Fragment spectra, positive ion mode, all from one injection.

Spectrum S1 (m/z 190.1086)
190.1081:87[precursor] 173.0820:21[C9H9N4+ (NH3 lost)] 167.0061:8 163.0974:18[C8H11N4+ (HCN lost)] 150.0899:25[C7H10N4+•] 149.0819:100[C7H9N4+ (C2H3N lost)] 149.0233:35 148.0864:17[C8H10N3+ (CH2N2 lost)] 124.0868:10[C6H10N3+ (C3H2N2 lost)] 122.0714:20[C6H8N3+ (C3H4N2 lost)] 110.0715:10[C5H8N3+ (C4H4N2 lost)] 108.0557:17[C5H6N3+ (C4H6N2 lost)] 107.0606:10[C6H7N2+ (C3H5N3 lost)] 80.0501:17[C5H6N+]
Call: Composition C9H12N5+; not identified further. Estimated probability 0.99. Eluted at 16.9 min.

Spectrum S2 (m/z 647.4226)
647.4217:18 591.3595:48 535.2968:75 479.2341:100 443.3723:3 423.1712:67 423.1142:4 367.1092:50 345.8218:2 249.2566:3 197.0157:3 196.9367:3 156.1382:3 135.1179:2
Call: Unknown. Eluted at 16.6 min.

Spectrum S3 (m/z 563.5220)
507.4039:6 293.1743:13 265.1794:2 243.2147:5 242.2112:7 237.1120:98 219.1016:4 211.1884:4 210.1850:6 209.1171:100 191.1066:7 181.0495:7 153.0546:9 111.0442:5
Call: No confident match or formula. Eluted at 16.8 min.

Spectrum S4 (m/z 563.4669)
507.4039:6 293.1740:12 265.1792:2 242.2108:2 237.1117:90[C13H17O4+] 219.1012:4 210.1848:2 209.1169:100[C12H17O3+] 191.1064:8[C12H15O2+] 181.1220:3 181.0493:8[C9H9O4+] 163.0390:2 153.0544:10[C8H9O3+] 111.0441:5[C6H7O2+]
Call: Likely formula C35H62O5 ([M+H]+, ion C35H63O5+). Estimated probability 0.97. Eluted at 16.8 min.

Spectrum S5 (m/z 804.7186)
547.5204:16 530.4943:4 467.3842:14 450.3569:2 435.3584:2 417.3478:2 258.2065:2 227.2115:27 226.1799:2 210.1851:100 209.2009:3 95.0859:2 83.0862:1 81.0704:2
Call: Unassigned. Eluted at 16.7 min.

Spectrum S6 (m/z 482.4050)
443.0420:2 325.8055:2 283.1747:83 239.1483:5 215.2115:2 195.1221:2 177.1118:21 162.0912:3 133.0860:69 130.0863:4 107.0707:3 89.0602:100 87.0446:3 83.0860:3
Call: Likely formula C25H52O7 ([M+NH4]+, ion C25H56NO7+). Estimated probability 0.92. Eluted at 16.8 min.
Chance of each structure for C25H52O7 [M+NH4]+: CCCCCCCCCCCCCOCCOCCOCCOCCOCCOCCO: 0.28; CCCCCCCCCCCC(C)OCCOCCOCCOCCOCCOCCO (in silico): 0.06; something else: 0.66

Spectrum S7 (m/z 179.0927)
179.0931:41[precursor] 162.1025:16 138.1025:39 138.0663:10[C6H8N3O+ (C2H3N lost)] 137.0821:100[C6H9N4+ (C2H2O lost)] 136.0868:15[C7H10N3+ (HNCO lost)] 121.0762:9[C7H9N2+ (CH2N2O lost)] 120.0556:7[C6H6N3+ (C2H5NO lost)] 111.0919:9[C6H11N2+ (C2N2O lost)] 110.0716:8[C5H8N3+ (C3H3NO lost)] 97.0764:12[C5H9N2+ (C3H2N2O lost)] 97.0400:24[C4H5N2O+ (C4H6N2 lost)] 96.0559:8[C4H6N3+ (C4H5NO lost)] 95.0608:24[C5H7N2+ (C3H4N2O lost)]
Call: Composition C8H11N4O+; not identified further. Estimated probability 0.96. Eluted at 16.8 min.

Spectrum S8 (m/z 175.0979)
175.0982:100[precursor] 158.0709:5[C9H8N3+ (NH3 lost)] 148.0869:21[C8H10N3+ (HCN lost)] 146.0842:6 135.0791:38[C7H9N3+•] 134.0715:75[C7H8N3+ (C2H3N lost)] 133.0750:4 133.0652:4 121.0764:4[C7H9N2+ (C2H2N2 lost)] 111.0558:5 107.0607:18[C6H7N2+ (C3H4N2 lost)] 95.0607:4[C5H7N2+ (C4H4N2 lost)] 93.0452:25[C5H5N2+ (C4H6N2 lost)] 83.0610:13[C4H7N2+ (C5H4N2 lost)]
Call: Composition C9H11N4+; not identified further. Estimated probability 0.97. Eluted at 16.7 min.

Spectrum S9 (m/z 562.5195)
562.5196:24[precursor] 530.4937:11[C35H64NO2+ (CH4O lost)] 513.4670:3 242.2113:100[C14H28NO2+] 237.1117:6 210.1851:87[C13H24NO+] 209.1171:6[C12H17O3+] 163.1481:1 121.1014:2 109.1016:3 97.1015:2 95.0860:5[C7H11+] 83.0861:3 81.0705:5[C6H9+]
Call: Tentative composition C36H68NO3+. Estimated probability 0.56. Eluted at 16.7 min.

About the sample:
Source given for the study: Microbiota
MS platform: Q Exactive
Run details: method: Q Exactive; material: coral reef dissolved organic matter
Data set: 190325 TX CU18 MCSMAC MeOH H20 FA
Repository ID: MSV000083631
